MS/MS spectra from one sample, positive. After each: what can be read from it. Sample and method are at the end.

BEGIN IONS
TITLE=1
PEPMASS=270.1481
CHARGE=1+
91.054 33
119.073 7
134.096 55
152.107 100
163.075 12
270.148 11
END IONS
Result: Likely formula C17H19NO2 ([M+H]+, ion C17H20NO2+). RT 226 s.
Fragment ions: 91.054: C7H7+ | 134.096: C9H12N+ | 152.107: C9H14NO+ | 163.075: C10H11O2+ | 270.148: C17H20NO2+ (precursor)
Candidates for C17H19NO2 [M+H]+, with the chance of each: 0.10 CCc1ccc(CCOC(=O)Cc2ccccc2)nc1 (in silico) | 0.90 not listed

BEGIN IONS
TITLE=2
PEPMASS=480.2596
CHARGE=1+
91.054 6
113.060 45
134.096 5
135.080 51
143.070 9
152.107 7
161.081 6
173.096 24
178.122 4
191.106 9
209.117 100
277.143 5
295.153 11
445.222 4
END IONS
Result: Likely formula C25H34O8 ([M+NH4]+, ion C25H38NO8+). RT 214 s.
Fragment ions: 91.054: C7H7+ | 113.060: C6H9O2+ | 135.080: C9H11O+ | 143.070: C7H11O3+ | 152.107: C9H14NO+ | 161.081: C7H13O4+ | 173.096: C12H13O+ | 178.122: C11H16NO+ | 191.106: C12H15O2+ | 209.117: C12H17O3+ | 277.143: C16H21O4+ | 295.153: C16H23O5+ | 445.222: C25H33O7+

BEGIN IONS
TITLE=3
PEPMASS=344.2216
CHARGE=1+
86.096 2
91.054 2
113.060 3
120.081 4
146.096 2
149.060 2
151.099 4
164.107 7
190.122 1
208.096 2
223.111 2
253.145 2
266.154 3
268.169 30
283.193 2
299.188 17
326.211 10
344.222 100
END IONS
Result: Likely formula C21H29NO3 ([M+H]+, ion C21H30NO3+). RT 221 s.
Fragment ions: 86.096: C5H12N+ | 91.054: C7H7+ | 113.060: C6H9O2+ | 120.081: C8H10N+ | 146.096: C10H12N+ | 149.060: C9H9O2+ | 151.099: C9H13NO+• | 164.107: C10H14NO+ | 190.122: C12H16NO+ | 208.096: C11H14NO3+ | 266.154: C18H20NO+ | 268.169: C18H22NO+ | 299.188: C19H25NO2+• | 326.211: C21H28NO2+ | 344.222: C21H30NO3+ (precursor)

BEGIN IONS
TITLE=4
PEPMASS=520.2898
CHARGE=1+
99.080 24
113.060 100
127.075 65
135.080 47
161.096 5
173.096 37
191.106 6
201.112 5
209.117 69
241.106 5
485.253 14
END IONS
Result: Likely formula C28H38O8 ([M+NH4]+, ion C28H42NO8+). RT 242 s.
Fragment ions: 99.080: C6H11O+ | 113.060: C6H9O2+ | 127.075: C7H11O2+ | 135.080: C9H11O+ | 161.096: C11H13O+ | 173.096: C12H13O+ | 191.106: C12H15O2+ | 201.112: C10H17O4+ | 209.117: C12H17O3+ | 241.106: C12H17O5+ | 485.253: C28H37O7+

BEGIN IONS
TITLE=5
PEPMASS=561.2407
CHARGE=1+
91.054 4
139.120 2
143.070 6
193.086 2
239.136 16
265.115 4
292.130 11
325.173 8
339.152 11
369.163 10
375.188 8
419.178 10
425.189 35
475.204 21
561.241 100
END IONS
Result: No confident match or formula. RT 227 s.

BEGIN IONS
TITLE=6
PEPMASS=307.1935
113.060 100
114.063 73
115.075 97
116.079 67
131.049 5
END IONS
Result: Unassigned. RT 241 s.

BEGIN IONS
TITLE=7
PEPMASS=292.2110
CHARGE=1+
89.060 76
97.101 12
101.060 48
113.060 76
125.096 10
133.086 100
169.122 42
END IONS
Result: Ion formula probably C14H30NO5+. RT 216 s.
Fragment ions: 89.060: C4H9O2+ | 97.101: C7H13+ | 101.060: C5H9O2+ | 113.060: C6H9O2+ | 125.096: C8H13O+ | 133.086: C6H13O3+

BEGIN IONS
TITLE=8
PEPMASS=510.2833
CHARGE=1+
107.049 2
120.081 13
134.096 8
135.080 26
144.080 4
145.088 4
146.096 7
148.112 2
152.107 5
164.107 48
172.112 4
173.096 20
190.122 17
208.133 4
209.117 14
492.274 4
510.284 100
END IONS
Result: Likely formula C30H39NO6 ([M+H]+, ion C30H40NO6+). Class: Benzene and substituted derivatives. RT 238 s.
Fragment ions: 107.049: C7H7O+ | 120.081: C8H10N+ | 134.096: C9H12N+ | 135.080: C9H11O+ | 144.080: C10H10N+ | 146.096: C10H12N+ | 148.112: C10H14N+ | 152.107: C9H14NO+ | 164.107: C10H14NO+ | 172.112: C12H14N+ | 173.096: C12H13O+ | 190.122: C12H16NO+ | 208.133: C12H18NO2+ | 209.117: C12H17O3+ | 492.274: C30H38NO5+ | 510.284: C30H40NO6+ (precursor)

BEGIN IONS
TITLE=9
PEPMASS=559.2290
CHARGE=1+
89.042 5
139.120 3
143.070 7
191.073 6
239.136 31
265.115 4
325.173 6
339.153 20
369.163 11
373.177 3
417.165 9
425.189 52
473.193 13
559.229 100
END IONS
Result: No annotation. RT 222 s.

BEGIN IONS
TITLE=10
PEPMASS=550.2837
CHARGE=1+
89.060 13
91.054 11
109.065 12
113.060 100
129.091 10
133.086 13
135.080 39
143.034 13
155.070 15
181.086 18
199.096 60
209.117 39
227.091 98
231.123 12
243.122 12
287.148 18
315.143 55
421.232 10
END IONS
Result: Likely formula C25H40O12 ([M+NH4]+, ion C25H44NO12+). RT 244 s.
Fragment ions: 89.060: C4H9O2+ | 91.054: C7H7+ | 109.065: C7H9O+ | 113.060: C6H9O2+ | 129.091: C7H13O2+ | 133.086: C6H13O3+ | 135.080: C9H11O+ | 143.034: C6H7O4+ | 155.070: C8H11O3+ | 181.086: C10H13O3+ | 199.096: C10H15O4+ | 209.117: C12H17O3+ | 227.091: C11H15O5+ | 231.123: C11H19O5+ | 243.122: C12H19O5+ | 287.148: C14H23O6+ | 315.143: C15H23O7+

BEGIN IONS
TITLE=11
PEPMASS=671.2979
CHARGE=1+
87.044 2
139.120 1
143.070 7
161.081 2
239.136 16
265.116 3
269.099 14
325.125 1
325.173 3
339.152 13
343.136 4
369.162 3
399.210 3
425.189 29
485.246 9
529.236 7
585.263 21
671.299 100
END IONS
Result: Unassigned. RT 216 s.

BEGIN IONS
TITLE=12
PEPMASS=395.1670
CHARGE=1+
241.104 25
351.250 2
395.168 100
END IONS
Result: Likely formula C18H28O8 ([M+Na]+, ion C18H28NaO8+). RT 228 s.
Fragment ions: 241.104: C10H18NaO5+ | 395.168: C18H28NaO8+ (precursor)
Candidates for C18H28O8 [M+Na]+, with the chance of each: 0.12 C=C(C)C(=O)OCCOCCOCCOC(=O)C1CCCCC1C(=O)O (in silico) | 0.03 C=C(C)C(=O)OC(O)(OC(=O)C(=C)C)C(C)(C)C1OCC(C)(CO)CO1 | 0.85 not listed

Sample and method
Organism or sample type: Homo sapiens
Mass spectrometer: Q Exactive
Extract: methanol-water (1:1)
Material: tooth powder
Clinical group: no disease reported
Method: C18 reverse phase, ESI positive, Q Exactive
Data set: phase2 1000 teeth
